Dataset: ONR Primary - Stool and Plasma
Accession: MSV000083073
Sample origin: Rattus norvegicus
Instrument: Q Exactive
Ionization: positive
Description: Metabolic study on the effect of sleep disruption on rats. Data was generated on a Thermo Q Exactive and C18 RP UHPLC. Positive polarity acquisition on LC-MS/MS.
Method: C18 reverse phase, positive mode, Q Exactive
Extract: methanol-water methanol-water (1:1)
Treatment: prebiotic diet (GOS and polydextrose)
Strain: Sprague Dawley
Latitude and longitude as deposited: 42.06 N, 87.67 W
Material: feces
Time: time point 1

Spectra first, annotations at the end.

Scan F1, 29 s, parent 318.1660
<10%	89.0426 116.0707 [C5H10NO2+] 120.0809 [C8H10N+ loss of C5H14N2O6] 121.0650 [C8H9O+ loss of C5H15N3O5] 147.1127 [C6H15N2O2+ loss of C7H9NO4] 158.0925 [C6H12N3O2+ loss of C7H12O4] 175.1205 201.1225 213.1593 [C11H21N2O2+ loss of C2H3NO4]
10-50%	70.0657 [C4H8N+] 72.0814 [C4H10N+] 84.0450 [C4H6NO+] 84.0813 [C5H10N+] 100.0761 [C5H10NO+] 110.0715 [C5H8N3+] 129.1023 [C6H13N2O+ loss of C7H11NO5] 130.0863 [C6H12NO2+ loss of C7H12N2O4] 143.1178 [C7H15N2O+ loss of C6H9NO5] 157.1336 [C8H17N2O+ loss of C5H7NO5] 185.1643 [C10H21N2O+ loss of C3H3NO5] 205.0819 [C7H13N2O5+ loss of C6H11NO]
>50%	86.0969 [C5H12N+]
Scan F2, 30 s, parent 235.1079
<10%	74.0606 [C3H8NO+ loss of C9H7NO2] 129.1021 172.0759 [C11H10NO+ loss of CH5NO2]
10-50%	56.0503 [C3H6N+ loss of C9H9NO3] 70.0658 [C4H8N+ loss of C8H7NO3] 72.0814 [C4H10N+ loss of C8H5NO3] 86.0969 110.0716 120.0808 [C8H10N+ loss of C4H5NO3] 130.0863 [C6H12NO2+ loss of C6H3NO] 132.0114 133.0316 136.0755 [C8H10NO+ loss of C4H5NO2] 142.0864 [C7H12NO2+ loss of C5H3NO] 176.0710 [C10H10NO2+ loss of C2H5NO] 200.0701 [C12H10NO2+ loss of H2O + NH3] 206.1179 218.0811 [C12H12NO3+ loss of NH3] 235.1043
>50%	84.0813 [C5H10N+ loss of C7H5NO3] 98.0605 [C5H8NO+ loss of C7H7NO2] 190.0870 [C11H12NO2+ loss of CH3NO]
Scan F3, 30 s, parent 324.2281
<10%	178.0859 [C10H12NO2+ loss of C7H18N2O]
10-50%	60.0564 70.0658 [C4H8N+] 74.0607 [C3H8NO+] 84.0449 [C4H6NO+] 86.0970 [C5H12N+] 110.0714 [C5H8N3+] 116.0707 [C5H10NO2+] 120.0809 [C8H10N+] 129.1018 [C6H13N2O+ loss of C11H17NO2] 130.0864 [C6H12NO2+ loss of C11H18N2O] 136.0757 [C8H10NO+ loss of C9H20N2O2] 137.0599 [C8H9O2+ loss of C9H21N3O] 176.1070 [C11H14NO+ loss of C6H16N2O2] 195.1129 [C10H15N2O2+ loss of C7H15NO] 221.1288 [C12H17N2O2+ loss of C5H13NO] 253.1541 307.2010 [C17H27N2O3+ loss of NH3]
>50%	72.0814 [C4H10N+] 84.0813 [C5H10N+] 236.1280 [C13H18NO3+ loss of C4H12N2] 324.2281 [C17H30N3O3+ precursor]

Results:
F1 (318.1660): C13H24N3O6+; most likely C13H23N3O6 as [M+H]+. No structure assigned. Class: Polypeptides.
F2 (235.1079): Tentative composition C12H15N2O3+.
Structure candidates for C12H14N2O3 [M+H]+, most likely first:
O=C1CCCC(C(=O)Nc2ccccc2O)N1 (in silico) 0.07
cyclo(L-Tyr-Ala), CC1NC(=O)C(Cc2ccc(O)cc2)NC1=O 0.04
not listed 0.89
F3 (324.2281): C17H30N3O3+; most likely C17H29N3O3 as [M+H]+. No structure assigned.
Structure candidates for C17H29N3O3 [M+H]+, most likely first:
COc1cc(CCC(=O)NCCCCNCCCN)ccc1O (in silico) 0.08
COc1cc(CCC(=O)NCCCNCCCCN)ccc1O (in silico) 0.06
COc1ccc(CCC(=O)NCCCNCCCCN)cc1O (in silico) 0.03
not listed 0.83
